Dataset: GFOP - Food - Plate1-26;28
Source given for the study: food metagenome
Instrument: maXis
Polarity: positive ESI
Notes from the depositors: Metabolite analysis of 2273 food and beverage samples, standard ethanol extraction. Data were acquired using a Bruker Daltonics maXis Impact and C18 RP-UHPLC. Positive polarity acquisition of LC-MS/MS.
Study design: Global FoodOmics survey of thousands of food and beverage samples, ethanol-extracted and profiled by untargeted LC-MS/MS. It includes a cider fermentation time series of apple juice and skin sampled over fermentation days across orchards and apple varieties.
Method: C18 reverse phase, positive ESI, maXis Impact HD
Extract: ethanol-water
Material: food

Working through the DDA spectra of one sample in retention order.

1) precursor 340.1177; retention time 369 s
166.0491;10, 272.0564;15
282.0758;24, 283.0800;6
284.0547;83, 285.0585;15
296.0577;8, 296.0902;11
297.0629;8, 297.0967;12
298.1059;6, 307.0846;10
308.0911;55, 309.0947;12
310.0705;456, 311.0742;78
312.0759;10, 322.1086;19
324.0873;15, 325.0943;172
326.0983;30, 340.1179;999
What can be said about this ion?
C19H18NO5+; most likely C19H17NO5 as [M+H]+. No structure assigned. Confidence 0.99.
Assigned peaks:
282.0758 C16H12NO4+
284.0547 C15H10NO5+
308.0911 C18H14NO4+
310.0705 C17H12NO5+
325.0943 C18H15NO5+•
340.1179 C19H18NO5+ (precursor)
Ranked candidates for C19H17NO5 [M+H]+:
COc1c(O)ccc2c(=O)c3c(O)cc4c(c3[nH]c12)C=CC(C)(C)O4: 0.20
Citracridone III, Cn1c2c(O)c(O)ccc2c(=O)c2c(O)cc3c(c21)C=CC(C)(C)O3: 0.05
something else: 0.75

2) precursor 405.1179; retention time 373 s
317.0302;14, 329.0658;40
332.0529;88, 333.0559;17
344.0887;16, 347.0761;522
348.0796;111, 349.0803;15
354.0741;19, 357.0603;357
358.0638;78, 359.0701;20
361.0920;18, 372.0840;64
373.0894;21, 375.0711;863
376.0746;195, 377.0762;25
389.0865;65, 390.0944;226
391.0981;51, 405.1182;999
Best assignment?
C20H21O9+; most likely C20H20O9 as [M+H]+. No structure assigned. Class: Flavonoids. Confidence 0.99.
Assigned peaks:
329.0658 C17H13O7+
332.0529 C16H12O8+•
347.0761 C17H15O8+
357.0603 C18H13O8+
375.0711 C18H15O9+
389.0865 C19H17O9+
390.0944 C19H18O9+•
405.1182 C20H21O9+ (precursor)

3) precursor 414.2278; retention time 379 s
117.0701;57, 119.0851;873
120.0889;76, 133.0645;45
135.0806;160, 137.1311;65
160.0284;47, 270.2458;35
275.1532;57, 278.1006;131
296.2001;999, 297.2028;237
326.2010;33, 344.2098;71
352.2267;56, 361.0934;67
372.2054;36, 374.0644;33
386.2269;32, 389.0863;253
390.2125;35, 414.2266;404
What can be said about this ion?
Composition C24H32NO5+; not identified further. Confidence 0.96.
Assigned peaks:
117.0701 C9H9+
119.0851 C9H11+
133.0645 C9H9O+
135.0806 C9H11O+
296.2001 C20H26NO+
352.2267 C23H30NO2+
414.2266 C24H32NO5+ (precursor)

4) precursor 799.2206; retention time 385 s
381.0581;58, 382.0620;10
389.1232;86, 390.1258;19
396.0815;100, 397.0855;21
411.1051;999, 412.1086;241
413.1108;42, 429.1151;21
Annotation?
Composition C40H40NaO16+; not identified further. Confidence 0.98.
Assigned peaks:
381.0581 C18H14NaO8+
389.1232 C20H21O8+
396.0815 C19H17NaO8+•
411.1051 C20H20NaO8+

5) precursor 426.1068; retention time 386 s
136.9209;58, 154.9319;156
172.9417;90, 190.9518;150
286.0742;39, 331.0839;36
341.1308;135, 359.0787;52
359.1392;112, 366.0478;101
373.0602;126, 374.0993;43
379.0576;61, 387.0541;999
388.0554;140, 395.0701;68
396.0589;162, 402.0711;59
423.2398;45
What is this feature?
Not annotated.

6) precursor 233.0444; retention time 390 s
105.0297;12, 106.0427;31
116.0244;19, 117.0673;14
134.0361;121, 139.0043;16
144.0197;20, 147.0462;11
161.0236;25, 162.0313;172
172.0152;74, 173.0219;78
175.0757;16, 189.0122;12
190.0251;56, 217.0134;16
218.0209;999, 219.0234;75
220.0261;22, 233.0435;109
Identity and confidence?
C12H9O5+; most likely C12H8O5 as [M+H]+. No structure assigned. Class: Coumarins and derivatives. Confidence 0.99.
Assigned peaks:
134.0361 C8H6O2+•
162.0313 C9H6O3+•
218.0209 C11H6O5+•
233.0435 C12H9O5+ (precursor)
Ranked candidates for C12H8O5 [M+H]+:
8-Hydroxybergapten, COc1c2ccoc2c(O)c2oc(=O)ccc12: 0.05
5-Hydroxyxanthotoxin, COc1c2occc2c(O)c2ccc(=O)oc12: 0.05
6-hydroxy-5-methoxyfuro[2,3-h]chromen-2-one, COc1c(O)c2occc2c2oc(=O)ccc12 (in silico): 0.03
something else: 0.87

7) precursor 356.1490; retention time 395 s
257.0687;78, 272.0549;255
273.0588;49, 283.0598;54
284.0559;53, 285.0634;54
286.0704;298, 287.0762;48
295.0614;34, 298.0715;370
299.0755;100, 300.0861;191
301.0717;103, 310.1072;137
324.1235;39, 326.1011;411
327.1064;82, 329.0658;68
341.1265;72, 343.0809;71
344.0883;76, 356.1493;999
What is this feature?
Composition C20H22NO5+; not identified further. Class: Quinolines and derivatives. Confidence 0.97.
Assigned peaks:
257.0687 C14H11NO4+•
272.0549 C14H10NO5+
283.0598 C16H11O5+
284.0559 C15H10NO5+
285.0634 C15H11NO5+•
286.0704 C15H12NO5+
298.0715 C16H12NO5+
300.0861 C16H14NO5+
310.1072 C18H16NO4+
324.1235 C19H18NO4+
326.1011 C18H16NO5+
341.1265 C19H19NO5+•
356.1493 C20H22NO5+ (precursor)

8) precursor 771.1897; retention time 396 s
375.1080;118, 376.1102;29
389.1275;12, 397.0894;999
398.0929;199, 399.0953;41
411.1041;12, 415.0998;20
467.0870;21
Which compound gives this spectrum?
Composition C38H36NaO16+; not identified further. Confidence 0.97.
Assigned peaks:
375.1080 C19H19O8+
397.0894 C19H18NaO8+

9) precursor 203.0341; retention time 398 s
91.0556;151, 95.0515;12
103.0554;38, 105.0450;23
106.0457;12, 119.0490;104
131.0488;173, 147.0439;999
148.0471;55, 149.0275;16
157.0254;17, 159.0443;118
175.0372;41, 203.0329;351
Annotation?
C11H7O4+; most likely C11H6O4 as [M+H]+. No structure assigned. Class: Coumarins and derivatives. Confidence 1.00.
Assigned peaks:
119.0490 C8H7O+
131.0488 C9H7O+
147.0439 C9H7O2+
159.0443 C10H7O2+
203.0329 C11H7O4+ (precursor)
Ranked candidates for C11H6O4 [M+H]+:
Xanthotoxol, O=c1ccc2cc3ccoc3c(O)c2o1: 0.30
Bergaptol, O=c1ccc2c(O)c3ccoc3cc2o1: 0.08
something else: 0.62

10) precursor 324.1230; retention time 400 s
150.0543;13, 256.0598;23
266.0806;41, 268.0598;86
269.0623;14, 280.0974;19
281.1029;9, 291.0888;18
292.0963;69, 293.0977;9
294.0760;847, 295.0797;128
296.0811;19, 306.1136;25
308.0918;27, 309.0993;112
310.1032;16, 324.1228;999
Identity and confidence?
Composition C19H18NO4+; not identified further. Class: Quinolines and derivatives. Confidence 1.00.
Assigned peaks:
266.0806 C16H12NO3+
268.0598 C15H10NO4+
292.0963 C18H14NO3+
294.0760 C17H12NO4+
309.0993 C18H15NO4+•
324.1228 C19H18NO4+ (precursor)

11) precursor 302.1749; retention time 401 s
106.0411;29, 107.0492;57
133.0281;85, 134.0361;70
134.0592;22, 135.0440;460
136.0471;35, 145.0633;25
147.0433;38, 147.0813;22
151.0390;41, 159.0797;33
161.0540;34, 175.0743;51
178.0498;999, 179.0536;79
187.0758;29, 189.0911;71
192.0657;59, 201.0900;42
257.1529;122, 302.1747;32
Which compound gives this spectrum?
C18H24NO3+; most likely C18H23NO3 as [M+H]+. No structure assigned. Class: Prenol lipids. Confidence 0.98.
Assigned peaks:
107.0492 C7H7O+
133.0281 C8H5O2+
135.0440 C8H7O2+
151.0390 C8H7O3+
178.0498 C9H8NO3+
189.0911 C12H13O2+
192.0657 C10H10NO3+
201.0900 C13H13O2+
257.1529 C17H21O2+
302.1747 C18H24NO3+ (precursor)

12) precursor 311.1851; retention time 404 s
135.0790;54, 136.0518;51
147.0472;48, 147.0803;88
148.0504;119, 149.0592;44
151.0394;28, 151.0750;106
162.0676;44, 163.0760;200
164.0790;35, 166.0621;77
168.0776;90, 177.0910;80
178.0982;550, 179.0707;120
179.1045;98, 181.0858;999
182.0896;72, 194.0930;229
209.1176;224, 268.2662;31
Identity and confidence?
C17H27O5+; most likely C17H26O5 as [M+H]+. No structure assigned. Confidence 0.95.
Assigned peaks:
147.0803 C10H11O+
149.0592 C9H9O2+
151.0750 C9H11O2+
163.0760 C10H11O2+
177.0910 C11H13O2+
178.0982 C11H14O2+•
179.0707 C10H11O3+
181.0858 C10H13O3+
194.0930 C11H14O3+•
209.1176 C12H17O3+
Ranked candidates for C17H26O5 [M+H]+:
COc1cc(CCCOC(=O)CC(C)C)cc(OC)c1OC (in silico): 0.13
CCC(C)C(=O)OCCCc1cc(OC)c(OC)c(OC)c1 (in silico): 0.04
something else: 0.83

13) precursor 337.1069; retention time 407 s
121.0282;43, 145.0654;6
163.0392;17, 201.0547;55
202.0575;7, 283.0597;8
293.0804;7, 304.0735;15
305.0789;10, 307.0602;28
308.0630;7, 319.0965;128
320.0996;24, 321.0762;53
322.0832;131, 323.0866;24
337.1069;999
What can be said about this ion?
Composition C20H17O5+; not identified further. Class: Flavonoids. Confidence 1.00.
Assigned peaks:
121.0282 C7H5O2+
145.0654 C10H9O+
163.0392 C9H7O3+
201.0547 C12H9O3+
283.0597 C16H11O5+
293.0804 C18H13O4+
304.0735 C19H12O4+•
307.0602 C18H11O5+
319.0965 C20H15O4+
321.0762 C19H13O5+
322.0832 C19H14O5+•
337.1069 C20H17O5+ (precursor)

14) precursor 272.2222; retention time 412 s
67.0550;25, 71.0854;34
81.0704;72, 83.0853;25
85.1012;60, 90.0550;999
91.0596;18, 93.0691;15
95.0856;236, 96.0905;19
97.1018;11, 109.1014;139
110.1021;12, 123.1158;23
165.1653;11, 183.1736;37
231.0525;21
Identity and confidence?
C15H29NO3, [M+H]+, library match (level 2). SMILES CCCCCCCCCCCC(=O)NC(C)C(=O)O Could also be N-Dodecanoyl-N-methylglycine.
Assigned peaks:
81.0704 C6H9+
83.0853 C6H11+
85.1012 C6H13+
90.0550 C3H8NO2+
93.0691 C7H9+
95.0856 C7H11+
97.1018 C7H13+
109.1014 C8H13+
123.1158 C9H15+
183.1736 C12H23O+

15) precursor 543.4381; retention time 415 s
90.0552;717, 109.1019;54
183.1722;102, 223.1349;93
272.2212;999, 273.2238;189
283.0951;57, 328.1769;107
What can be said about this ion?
Composition C30H59N2O6+; not identified further. Class: Carboxylic acids and derivatives. Confidence 0.99.
Assigned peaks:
90.0552 C3H8NO2+
109.1019 C8H13+
272.2212 C15H30NO3+

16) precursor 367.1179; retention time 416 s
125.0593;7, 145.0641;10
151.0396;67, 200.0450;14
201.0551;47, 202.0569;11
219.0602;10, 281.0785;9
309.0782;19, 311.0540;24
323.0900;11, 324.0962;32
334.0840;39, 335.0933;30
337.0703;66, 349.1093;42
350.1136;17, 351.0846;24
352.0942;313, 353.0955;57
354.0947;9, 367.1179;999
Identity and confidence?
C21H19O6+; most likely C21H18O6 as [M+H]+. No structure assigned. Class: Flavonoids. Confidence 0.96.
Assigned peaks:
151.0396 C8H7O3+
201.0551 C12H9O3+
311.0540 C17H11O6+
334.0840 C20H14O5+•
337.0703 C19H13O6+
352.0942 C20H16O6+•
367.1179 C21H19O6+ (precursor)

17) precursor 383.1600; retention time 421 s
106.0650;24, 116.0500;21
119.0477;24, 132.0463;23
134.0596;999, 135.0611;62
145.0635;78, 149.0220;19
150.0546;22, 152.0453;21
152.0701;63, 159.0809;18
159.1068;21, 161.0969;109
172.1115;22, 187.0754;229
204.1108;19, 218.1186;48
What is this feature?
C21H23N2O5+; most likely C21H22N2O5 as [M+H]+. No structure assigned. Confidence 0.91.
Assigned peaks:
134.0596 C8H8NO+
152.0701 C8H10NO2+
161.0969 C11H13O+
187.0754 C12H11O2+

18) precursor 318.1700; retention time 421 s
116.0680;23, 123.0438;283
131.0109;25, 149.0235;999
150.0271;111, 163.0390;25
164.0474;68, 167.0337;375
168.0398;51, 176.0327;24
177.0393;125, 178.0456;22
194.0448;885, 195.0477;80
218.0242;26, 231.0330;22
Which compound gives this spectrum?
Composition C18H24NO4+; not identified further. Confidence 1.00.
Assigned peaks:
123.0438 C7H7O2+
149.0235 C8H5O3+
167.0337 C8H7O4+
194.0448 C9H8NO4+

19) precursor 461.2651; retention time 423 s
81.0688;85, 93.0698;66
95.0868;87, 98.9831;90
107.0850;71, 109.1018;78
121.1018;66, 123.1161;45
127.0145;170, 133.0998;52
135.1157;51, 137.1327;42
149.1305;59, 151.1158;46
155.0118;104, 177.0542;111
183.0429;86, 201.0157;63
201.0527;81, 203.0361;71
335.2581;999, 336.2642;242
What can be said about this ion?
C23H42O7P+; most likely C23H41O7P as [M+H]+. No structure assigned. Class: Glycerophospholipids. Confidence 0.98.
Assigned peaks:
93.0698 C7H9+
98.9831 H4O4P+
107.0850 C8H11+
109.1018 C8H13+
121.1018 C9H13+
123.1161 C9H15+
127.0145 C2H8O4P+
137.1327 C10H17+
177.0542 C10H9O3+
201.0157 C4H10O7P+
201.0527 C5H14O6P+
335.2581 C21H35O3+
Ranked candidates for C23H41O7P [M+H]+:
CCC=CCC=CCC=CCCCCCCCC(=O)OCC(O)COP(=O)(O)OCC: 0.44
CCC=CCC=CCC=CCCCCCCCC(=O)OC(CO)COP(=O)(O)OCC (in silico): 0.04
something else: 0.52

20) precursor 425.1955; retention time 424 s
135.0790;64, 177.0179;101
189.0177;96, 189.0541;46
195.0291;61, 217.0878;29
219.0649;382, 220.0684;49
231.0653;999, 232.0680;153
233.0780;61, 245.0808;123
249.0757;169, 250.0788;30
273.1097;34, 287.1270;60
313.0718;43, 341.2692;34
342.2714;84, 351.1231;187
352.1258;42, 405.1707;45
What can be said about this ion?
C25H29O6+; most likely C25H28O6 as [M+H]+. No structure assigned. Confidence 0.95.
Assigned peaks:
177.0179 C9H5O4+
189.0541 C11H9O3+
195.0291 C9H7O5+
219.0649 C12H11O4+
231.0653 C13H11O4+
245.0808 C14H13O4+
249.0757 C13H13O5+
287.1270 C17H19O4+
351.1231 C21H19O5+

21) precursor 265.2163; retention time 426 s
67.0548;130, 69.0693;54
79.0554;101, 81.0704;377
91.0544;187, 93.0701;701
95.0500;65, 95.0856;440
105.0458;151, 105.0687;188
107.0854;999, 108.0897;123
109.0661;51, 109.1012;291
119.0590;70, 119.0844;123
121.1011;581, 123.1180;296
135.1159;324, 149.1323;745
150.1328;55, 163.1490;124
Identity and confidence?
Composition C17H29O2+; not identified further. Confidence 1.00.
Assigned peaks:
67.0548 C5H7+
69.0693 C5H9+
81.0704 C6H9+
91.0544 C7H7+
93.0701 C7H9+
95.0500 C6H7O+
95.0856 C7H11+
107.0854 C8H11+
109.1012 C8H13+
121.1011 C9H13+
135.1159 C10H15+
149.1323 C11H17+
163.1490 C12H19+

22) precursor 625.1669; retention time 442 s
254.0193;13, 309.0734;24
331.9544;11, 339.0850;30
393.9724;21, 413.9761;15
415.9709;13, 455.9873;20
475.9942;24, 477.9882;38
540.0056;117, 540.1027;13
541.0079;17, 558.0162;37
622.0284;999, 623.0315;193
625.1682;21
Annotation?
Unassigned.

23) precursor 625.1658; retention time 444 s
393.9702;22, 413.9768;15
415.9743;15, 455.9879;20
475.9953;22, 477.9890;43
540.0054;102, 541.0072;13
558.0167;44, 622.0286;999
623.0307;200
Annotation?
Unknown.

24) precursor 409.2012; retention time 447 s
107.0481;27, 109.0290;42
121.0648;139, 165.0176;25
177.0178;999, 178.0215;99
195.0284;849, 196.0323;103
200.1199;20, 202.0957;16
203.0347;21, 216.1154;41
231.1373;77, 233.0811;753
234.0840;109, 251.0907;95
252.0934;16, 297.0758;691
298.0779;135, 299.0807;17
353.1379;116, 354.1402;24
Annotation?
C25H28O5, [M+H]+: 6,8-Diprenylnaringenin or an isomer (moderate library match). CC(C)=CCc1c(O)c(CC=C(C)C)c2c(c1O)C(=O)CC(c1ccc(O)cc1)O2. Compound class: Flavonoids.
Assigned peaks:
107.0481 C7H7O+
109.0290 C6H5O2+
121.0648 C8H9O+
165.0176 C8H5O4+
177.0178 C9H5O4+
195.0284 C9H7O5+
203.0347 C11H7O4+
233.0811 C13H13O4+
251.0907 C13H15O5+
297.0758 C17H13O5+
353.1379 C21H21O5+

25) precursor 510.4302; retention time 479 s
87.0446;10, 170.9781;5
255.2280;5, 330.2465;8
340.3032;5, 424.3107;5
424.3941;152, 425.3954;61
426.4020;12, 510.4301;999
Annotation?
Unassigned.
